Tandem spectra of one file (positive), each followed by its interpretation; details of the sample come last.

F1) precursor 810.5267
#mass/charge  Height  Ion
95.0854  0.044  C7H11+
109.1012  0.031
119.0857  0.033
121.1013  0.024
131.0857  0.024
133.1013  0.025
184.0738  0.059
203.1799  0.030
207.9986  0.041
265.2530  0.028
313.2747  0.030
339.2899  0.142  C21H39O3+
341.3056  0.199  C21H41O3+
625.5194  1.000
Fragments are those of a phosphatidylserine. Mass fits PS 38:5, C44H76NO10P, as [M+H]+. Only the total of carbons and double bonds is known. Eluted at 16.3 min.

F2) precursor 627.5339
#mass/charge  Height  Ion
91.0541  0.113  C7H7+
93.0698  0.366  C7H9+
95.0854  0.434  C7H11+
97.1010  0.182  C7H13+
107.0855  0.280  C8H11+
109.1012  0.286  C8H13+
111.1168  0.086  C8H15+
121.1013  0.438  C9H13+
123.1170  0.098  C9H15+
135.1171  0.327  C10H15+
149.1327  0.152  C11H17+
177.1641  0.214  C13H21+
265.2529  0.216  C18H33O+
627.5349  1.000  C41H71O4+ (precursor)
C41H71O4+; most likely C41H72O5 as [M+H-H2O]+. No structure assigned. Likely class: Glycerolipids. Estimated probability 0.99. Eluted at 16.4 min.

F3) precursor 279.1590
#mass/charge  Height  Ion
109.1010  0.081  C8H13+
121.1011  0.035
123.0807  0.047  C8H11O+
135.1170  0.038
137.0965  0.145  C9H13O+
139.1120  0.038
149.0237  1.000  C8H5O3+
151.0750  0.050  C9H11O2+
177.1266  0.039
191.1063  0.042  C12H15O2+
219.1383  0.032
250.9569  0.032
261.2242  0.049
279.1578  0.275  C16H23O4+ (precursor)
C16H23O4+; most likely C16H22O4 as [M+H]+. No structure assigned. Estimated probability 0.97. Eluted at 16.7 min.
Chance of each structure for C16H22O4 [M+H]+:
- Dibutyl phthalate, CCCCOC(=O)c1ccccc1C(=O)OCCCC 24%
- Diisobutyl phthalate, CC(C)COC(=O)c1ccccc1C(=O)OCC(C)C 7%
- ditert-butyl benzene-1,4-dicarboxylate, CC(C)(C)OC(=O)c1ccc(C(=O)OC(C)(C)C)cc1 5%
- not listed 64%

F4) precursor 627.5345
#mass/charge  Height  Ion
93.0698  0.283  C7H9+
95.0854  0.376  C7H11+
97.1011  0.167  C7H13+
107.0856  0.224  C8H11+
109.1012  0.245  C8H13+
121.1013  0.359  C9H13+
123.1170  0.125  C9H15+
135.1171  0.294  C10H15+
149.1327  0.150  C11H17+
205.1955  0.161  C15H25+
265.2530  0.170  C18H33O+
271.2424  0.106  C20H31+
339.2898  1.000  C21H39O3+
627.5355  0.507  C41H71O4+ (precursor)
C41H71O4+; most likely C41H72O5 as [M+H-H2O]+. No structure assigned. Likely class: Glycerolipids. Estimated probability 0.95. Eluted at 16.8 min.

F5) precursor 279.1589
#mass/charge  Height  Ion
109.1016  0.059  C8H13+
123.0802  0.047  C8H11O+
137.0966  0.110  C9H13O+
149.0236  1.000  C8H5O3+
167.0814  0.031
173.1335  0.047  C13H17+
205.9668  0.033
221.1162  0.037
233.1570  0.036
243.1380  0.056  C16H19O2+
261.1475  0.038
261.1821  0.052
261.2219  0.071
279.1565  0.256  C16H23O4+ (precursor)
C16H23O4+; most likely C16H22O4 as [M+H]+. No structure assigned. Estimated probability 0.96. Eluted at 16.8 min.
Chance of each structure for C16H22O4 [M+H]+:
- Dibutyl phthalate, CCCCOC(=O)c1ccccc1C(=O)OCCCC 30%
- Diisobutyl phthalate, CC(C)COC(=O)c1ccccc1C(=O)OCC(C)C 7%
- MEHP, CCCCC(CC)COC(=O)c1ccccc1C(=O)O 6%
- Octyl hydrogen phthalate, CCCCCCCCOC(=O)c1ccccc1C(=O)O 5%
- not listed 52%

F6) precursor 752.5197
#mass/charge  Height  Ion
146.9821  0.662  C2H5NaO4P+
184.0737  0.022
237.2219  0.017
439.2229  0.050  C21H37NaO6P+
476.3146  0.019
498.2976  0.021
547.4734  0.366  C35H63O4+
569.4554  1.000
693.4481  0.631  C37H67NaO8P+
752.5212  0.379  C40H76NNaO8P+ (precursor)
C40H76NNaO8P+; most likely C40H76NO8P as [M+Na]+. No structure assigned. Likely class: Glycerophospholipids. Estimated probability 0.98. Eluted at 16.9 min.

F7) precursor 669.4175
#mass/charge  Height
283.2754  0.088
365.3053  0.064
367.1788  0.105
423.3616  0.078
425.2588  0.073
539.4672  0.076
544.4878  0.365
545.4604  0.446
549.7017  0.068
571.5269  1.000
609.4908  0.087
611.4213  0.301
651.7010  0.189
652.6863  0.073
No annotation. Eluted at 16.9 min.

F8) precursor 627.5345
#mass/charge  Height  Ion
93.0697  0.293  C7H9+
95.0854  0.368  C7H11+
97.1010  0.157  C7H13+
107.0855  0.236  C8H11+
109.1012  0.236  C8H13+
121.1012  0.352  C9H13+
123.1169  0.102  C9H15+
135.1170  0.311  C10H15+
149.1326  0.136  C11H17+
205.1953  0.148  C15H25+
265.2528  0.177  C18H33O+
339.2896  1.000  C21H39O3+
393.3005  0.094  C24H41O4+
627.5351  0.437  C41H71O4+ (precursor)
C41H71O4+; most likely C41H72O5 as [M+H-H2O]+. No structure assigned. Likely class: Glycerolipids. Estimated probability 0.95. Eluted at 17.0 min.

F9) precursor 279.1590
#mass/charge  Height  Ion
109.1015  0.041  C8H13+
121.1018  0.050  C9H13+
123.0800  0.049  C8H11O+
135.0798  0.041  C9H11O+
135.1175  0.039
137.0967  0.093  C9H13O+
149.0235  1.000  C8H5O3+
193.1584  0.027
219.1754  0.037
221.9324  0.028
234.8328  0.032
243.1354  0.027
261.2221  0.061
279.1564  0.296  C16H23O4+ (precursor)
C16H23O4+; most likely C16H22O4 as [M+H]+. No structure assigned. Estimated probability 0.90. Eluted at 17.0 min.
Chance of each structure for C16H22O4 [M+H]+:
- Dibutyl phthalate, CCCCOC(=O)c1ccccc1C(=O)OCCCC 14%
- Diisobutyl phthalate, CC(C)COC(=O)c1ccccc1C(=O)OCC(C)C 6%
- Octyl hydrogen phthalate, CCCCCCCCOC(=O)c1ccccc1C(=O)O 5%
- not listed 75%

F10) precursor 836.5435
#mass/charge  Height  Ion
91.0541  0.112  C7H7+
93.0697  0.075  C7H9+
95.0854  0.147  C7H11+
105.0698  0.085  C8H9+
109.1012  0.088  C8H13+
117.0700  0.082  C9H9+
119.0856  0.099  C9H11+
131.0857  0.116  C10H11+
133.1013  0.068  C10H13+
145.1014  0.070  C11H13+
341.3054  0.233  C21H41O3+
354.3005  0.061  C21H40NO3+
385.2743  0.071  C25H37O3+
651.5350  1.000
Fragments are those of a phosphatidylserine. Mass fits PS 40:6, C46H78NO10P, as [M+H]+. Eluted at 17.0 min.

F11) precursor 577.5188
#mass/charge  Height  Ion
95.0854  0.632  C7H11+
97.1011  0.265  C7H13+
107.0856  0.068  C8H11+
109.1012  0.408  C8H13+
111.1169  0.109  C8H15+
121.1013  0.207  C9H13+
123.1170  0.214  C9H15+
135.1171  0.209  C10H15+
137.1327  0.107  C10H17+
149.1327  0.118  C11H17+
239.2373  0.113  C16H31O+
247.2425  0.084  C18H31+
265.2529  0.201  C18H33O+
577.5194  1.000  C37H69O4+ (precursor)
Ion formula C37H69O4+; adduct and structure open. Estimated probability 1.00. Eluted at 17.2 min.

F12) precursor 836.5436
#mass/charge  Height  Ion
91.0540  0.113  C7H7+
93.0698  0.072  C7H9+
95.0853  0.158  C7H11+
105.0698  0.081  C8H9+
109.1013  0.111  C8H13+
117.0698  0.092  C9H9+
119.0855  0.085  C9H11+
131.0857  0.112  C10H11+
133.1014  0.069  C10H13+
145.1013  0.074  C11H13+
341.3054  0.225  C21H41O3+
354.3001  0.068  C21H40NO3+
385.2748  0.073  C25H37O3+
651.5350  1.000
[M+H]+ of PS 40:6, C46H78NO10P (rule-based lipid annotation). Eluted at 17.3 min.

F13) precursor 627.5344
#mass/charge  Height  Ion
91.0541  0.203  C7H7+
93.0698  0.144  C7H9+
95.0854  0.337  C7H11+
97.1010  0.129  C7H13+
105.0698  0.166  C8H9+
109.1012  0.208  C8H13+
119.0857  0.259  C9H11+
121.1012  0.107  C9H13+
123.1170  0.118  C9H15+
133.1014  0.216  C10H13+
203.1797  0.226  C15H23+
341.3055  1.000  C21H41O3+
395.3164  0.101  C24H43O4+
627.5351  0.402  C41H71O4+ (precursor)
Ion formula C41H71O4+; adduct and structure open. Likely class: Glycerolipids. Estimated probability 0.96. Eluted at 17.5 min.

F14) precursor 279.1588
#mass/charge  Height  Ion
90.0063  0.034
109.1013  0.044  C8H13+
121.1006  0.043  C9H13+
123.0802  0.038
137.0965  0.083  C9H13O+
139.1115  0.037
149.0236  1.000  C8H5O3+
177.1269  0.039
193.1581  0.040  C13H21O+
220.8662  0.031
261.1469  0.032
261.2234  0.047
268.0585  0.030
279.1575  0.275  C16H23O4+ (precursor)
C16H23O4+; most likely C16H22O4 as [M+H]+. No structure assigned. Estimated probability 0.97. Eluted at 17.6 min.
Chance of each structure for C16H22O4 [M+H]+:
- Dibutyl phthalate, CCCCOC(=O)c1ccccc1C(=O)OCCCC 30%
- Diisobutyl phthalate, CC(C)COC(=O)c1ccccc1C(=O)OCC(C)C 7%
- MEHP, CCCCC(CC)COC(=O)c1ccccc1C(=O)O 6%
- Octyl hydrogen phthalate, CCCCCCCCOC(=O)c1ccccc1C(=O)O 5%
- not listed 52%

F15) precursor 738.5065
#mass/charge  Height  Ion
91.0541  0.071  C7H7+
95.0854  0.101  C7H11+
105.0698  0.069  C8H9+
109.1012  0.060  C8H13+
119.0856  0.106  C9H11+
121.1012  0.114  C9H13+
133.1013  0.077  C10H13+
135.1171  0.084  C10H15+
184.0736  0.123  C5H15NO4P+
203.1799  0.140  C15H23+
237.2217  0.105  C16H29O+
311.2585  0.849  C19H35O3+
330.2796  0.090  C22H36NO+
597.4881  1.000  C39H65O4+
Ion formula C41H73NO8P+; adduct and structure open. Estimated probability 1.00. Eluted at 17.7 min.

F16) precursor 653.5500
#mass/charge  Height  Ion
91.0541  0.324  C7H7+
93.0698  0.227  C7H9+
95.0854  0.409  C7H11+
105.0699  0.288  C8H9+
109.1012  0.293  C8H13+
117.0700  0.136  C9H9+
119.0856  0.319  C9H11+
123.1169  0.136  C9H15+
131.0857  0.187  C10H11+
133.1014  0.229  C10H13+
145.1014  0.147  C11H13+
203.1799  0.155  C15H23+
341.3053  0.163  C21H41O3+
653.5508  1.000  C43H73O4+ (precursor)
Ion formula C43H73O4+; adduct and structure open. Likely class: Glycerolipids. Estimated probability 0.98. Eluted at 18.1 min.

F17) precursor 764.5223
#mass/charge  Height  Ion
91.0541  0.101  C7H7+
93.0698  0.078  C7H9+
95.0854  0.177  C7H11+
105.0699  0.086  C8H9+
109.1012  0.097  C8H13+
119.0856  0.126  C9H11+
121.1013  0.091  C9H13+
133.1014  0.110  C10H13+
147.1172  0.072  C11H15+
184.0737  0.267  C5H15NO4P+
203.1798  0.143  C15H23+
330.2797  0.094  C22H36NO+
337.2744  0.744  C21H37O3+
623.5046  1.000  C41H67O4+
Ion formula C43H75NO8P+; adduct and structure open. Estimated probability 1.00. Eluted at 18.2 min.

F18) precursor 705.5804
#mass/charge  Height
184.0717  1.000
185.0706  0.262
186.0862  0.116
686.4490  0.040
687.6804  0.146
No annotation. Eluted at 18.5 min.

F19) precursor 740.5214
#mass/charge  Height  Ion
91.0541  0.070  C7H7+
95.0854  0.110  C7H11+
105.0700  0.060  C8H9+
109.1013  0.069  C8H13+
119.0857  0.102  C9H11+
123.1172  0.048  C9H15+
133.1015  0.074  C10H13+
184.0738  0.091  C5H15NO4P+
203.1800  0.147  C15H23+
239.2375  0.092  C16H31O+
313.2745  0.867  C19H37O3+
330.2799  0.086  C22H36NO+
367.2846  0.065  C22H39O4+
599.5045  1.000  C39H67O4+
Ion formula C41H75NO8P+; adduct and structure open. Estimated probability 1.00. Eluted at 19.5 min.

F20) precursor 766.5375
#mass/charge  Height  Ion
91.0540  0.071  C7H7+
95.0854  0.109  C7H11+
105.0698  0.062  C8H9+
109.1012  0.078  C8H13+
119.0856  0.093  C9H11+
121.1013  0.090  C9H13+
133.1013  0.085  C10H13+
135.1171  0.078  C10H15+
203.1798  0.141  C15H23+
265.2529  0.134  C18H33O+
330.2800  0.096  C22H36NO+
339.2897  0.866  C21H39O3+
393.3003  0.060  C24H41O4+
625.5195  1.000  C41H69O4+
phosphatidylethanolamine; PE 38:5; C43H76NO8P; [M+H]+. Only the total of carbons and double bonds is known. Eluted at 19.6 min.

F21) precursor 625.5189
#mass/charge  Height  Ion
91.0540  0.238  C7H7+
93.0696  0.198  C7H9+
95.0853  0.375  C7H11+
97.1010  0.182  C7H13+
105.0698  0.201  C8H9+
109.1011  0.217  C8H13+
119.0855  0.297  C9H11+
121.1011  0.278  C9H13+
133.1012  0.218  C10H13+
135.1169  0.235  C10H15+
203.1796  0.218  C15H23+
265.2523  0.164  C18H33O+
339.2895  1.000  C21H39O3+
625.5192  0.369  C41H69O4+ (precursor)
Ion formula C41H69O4+; adduct and structure open. Likely class: Glycerolipids. Estimated probability 0.98. Eluted at 19.7 min.

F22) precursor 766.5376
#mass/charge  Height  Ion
91.0541  0.097  C7H7+
93.0697  0.090  C7H9+
95.0854  0.168  C7H11+
105.0699  0.096  C8H9+
109.1011  0.104  C8H13+
119.0856  0.142  C9H11+
121.1013  0.138  C9H13+
133.1014  0.101  C10H13+
135.1171  0.117  C10H15+
203.1798  0.170  C15H23+
265.2527  0.152  C18H33O+
330.2797  0.100  C22H36NO+
339.2897  0.990  C21H39O3+
625.5195  1.000  C41H69O4+
Ion formula C43H77NO8P+; adduct and structure open. Likely class: Glycerophospholipids. Estimated probability 1.00. Eluted at 19.8 min.

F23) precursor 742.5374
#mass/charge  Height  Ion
95.0854  0.105  C7H11+
97.1011  0.037
109.1012  0.059  C8H13+
121.1013  0.057  C9H13+
123.1171  0.030
135.1171  0.056  C10H15+
149.1327  0.035
184.0736  0.172  C5H15NO4P+
263.2377  0.043  C18H31O+
265.2529  0.093  C18H33O+
306.2797  0.047  C20H36NO+
337.2742  0.040  C21H37O3+
339.2898  0.070  C21H39O3+
601.5198  1.000  C39H69O4+
Ion formula C41H77NO8P+; adduct and structure open. Estimated probability 1.00. Eluted at 20.0 min.

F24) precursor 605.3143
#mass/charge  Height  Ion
159.0806  0.092  C11H11O+
193.0415  0.082
213.1642  0.121  C16H21+
215.1434  0.280  C15H19O+
223.0523  0.262  C11H12O3P+
241.0629  0.078
243.1747  0.109  C17H23O+
271.2061  0.548  C19H27O+
279.1149  1.000  C15H20O3P+
297.1254  0.135
335.1776  0.437  C19H28O3P+
343.0862  0.099
493.1909  0.072
605.3166  0.525  C33H51O6P2+ (precursor)
[M+H]+, C33H50O6P2, C1OP(Oc2ccc(C(C)(C)C)cc2C(C)(C)C)OCC12COP(Oc1ccc(C(C)(C)C)cc1C(C)(C)C)OC2, Bis (2,4-di-tert-butylphenyl) pentaerythritol diphosphite [level 2]. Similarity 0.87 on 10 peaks. Eluted at 20.7 min.

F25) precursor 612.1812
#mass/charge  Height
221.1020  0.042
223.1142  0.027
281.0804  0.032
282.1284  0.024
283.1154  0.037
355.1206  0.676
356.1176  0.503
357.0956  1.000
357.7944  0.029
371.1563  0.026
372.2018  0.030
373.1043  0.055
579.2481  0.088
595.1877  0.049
Unknown. Eluted at 20.7 min.

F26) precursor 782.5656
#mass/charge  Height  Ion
95.0854  0.026
109.1014  0.018
121.1014  0.014
146.9821  1.000  C2H5NaO4P+
184.0738  0.052
239.2377  0.021
265.2533  0.028
441.2392  0.024
467.2541  0.060  C23H41NaO6P+
478.3296  0.014
577.5200  0.542  C37H69O4+
599.5020  0.633
723.4950  0.139  C39H73NaO8P+
782.5679  0.043  C42H82NNaO8P+ (precursor)
Lipid PC 34:1 (C42H82NO8P, [M+Na]+); chains and positions are not fixed. Estimated probability 0.97. Eluted at 20.8 min.

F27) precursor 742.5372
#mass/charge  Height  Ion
93.0697  0.070  C7H9+
95.0854  0.099  C7H11+
107.0855  0.060  C8H11+
109.1012  0.062  C8H13+
121.1012  0.079  C9H13+
123.1169  0.044  C9H15+
135.1171  0.043  C10H15+
177.1641  0.097  C13H21+
243.2107  0.050  C18H27+
304.2643  0.061  C20H34NO+
313.2743  0.223  C19H37O3+
341.3055  0.606  C21H41O3+
395.3162  0.044  C24H43O4+
601.5197  1.000  C39H69O4+
PE 36:3, C41H76NO8P, [M+H]+; phosphatidylethanolamine by its class-specific fragments. Eluted at 20.9 min.

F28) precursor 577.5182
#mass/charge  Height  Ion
95.0854  0.350  C7H11+
97.1010  0.160  C7H13+
107.0857  0.047  C8H11+
109.1012  0.222  C8H13+
111.1169  0.082  C8H15+
121.1012  0.159  C9H13+
123.1170  0.140  C9H15+
135.1171  0.170  C10H15+
137.1328  0.091  C10H17+
149.1327  0.087  C11H17+
237.2217  0.085  C16H29O+
239.2371  0.062  C16H31O+
265.2529  0.110  C18H33O+
577.5194  1.000  C37H69O4+ (precursor)
Ion formula C37H69O4+; adduct and structure open. Estimated probability 1.00. Eluted at 21.1 min.

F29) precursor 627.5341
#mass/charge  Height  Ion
91.0541  0.219  C7H7+
93.0698  0.131  C7H9+
95.0854  0.319  C7H11+
97.1011  0.113  C7H13+
105.0699  0.160  C8H9+
109.1013  0.195  C8H13+
119.0857  0.248  C9H11+
121.1013  0.100  C9H13+
123.1171  0.112  C9H15+
133.1014  0.206  C10H13+
203.1799  0.197  C15H23+
341.3058  1.000  C21H41O3+
395.3165  0.116  C24H43O4+
627.5357  0.386  C41H71O4+ (precursor)
C41H71O4+; most likely C41H72O5 as [M+H-H2O]+. No structure assigned. Likely class: Glycerolipids. Estimated probability 0.95. Eluted at 21.2 min.

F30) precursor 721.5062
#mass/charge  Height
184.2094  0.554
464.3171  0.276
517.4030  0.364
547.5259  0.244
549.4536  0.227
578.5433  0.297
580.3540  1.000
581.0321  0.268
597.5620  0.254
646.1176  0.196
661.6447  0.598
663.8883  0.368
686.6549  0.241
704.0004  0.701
No annotation. Eluted at 21.3 min.

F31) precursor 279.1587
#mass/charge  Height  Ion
123.0118  0.011
149.0711  0.189
151.1406  0.010
167.0287  0.070
195.1972  0.013
203.0531  0.014
204.1680  0.029
205.0858  1.000  C12H13O3+
221.2536  0.015
243.1860  0.029
250.8444  0.014
261.2275  0.123
Ion formula C16H23O4+; adduct and structure open. Estimated probability 0.94. Eluted at 21.5 min.

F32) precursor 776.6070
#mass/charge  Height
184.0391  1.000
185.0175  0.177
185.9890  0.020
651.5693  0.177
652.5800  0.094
No confident match or formula. Eluted at 21.6 min.

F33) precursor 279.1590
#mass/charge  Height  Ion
110.0395  0.022
126.8885  0.025
137.0960  0.055  C9H13O+
149.0236  1.000  C8H5O3+
163.9472  0.027
195.9815  0.024
209.9054  0.024
219.1852  0.029
246.7966  0.024
279.1570  0.201  C16H23O4+ (precursor)
C16H23O4+; most likely C16H22O4 as [M+H]+. No structure assigned. Likely class: Benzene and substituted derivatives. Estimated probability 0.97. Eluted at 21.6 min.
Chance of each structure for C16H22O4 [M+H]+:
- Dibutyl phthalate, CCCCOC(=O)c1ccccc1C(=O)OCCCC 46%
- Diisobutyl phthalate, CC(C)COC(=O)c1ccccc1C(=O)OCC(C)C 7%
- Octyl hydrogen phthalate, CCCCCCCCOC(=O)c1ccccc1C(=O)O 5%
- not listed 42%

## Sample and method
Sample origin: Homo sapiens
Acquired on: LTQ Orbitrap Velos
Sample metadata: time: 24 h; extract: chloroform/methanol lipid phase (MPLEx); material: hepatocarcinoma cell line cells; treatment: mock infection (no virus); method: lipidomics LC-MS/MS positive mode, LTQ Orbitrap Velos
Title: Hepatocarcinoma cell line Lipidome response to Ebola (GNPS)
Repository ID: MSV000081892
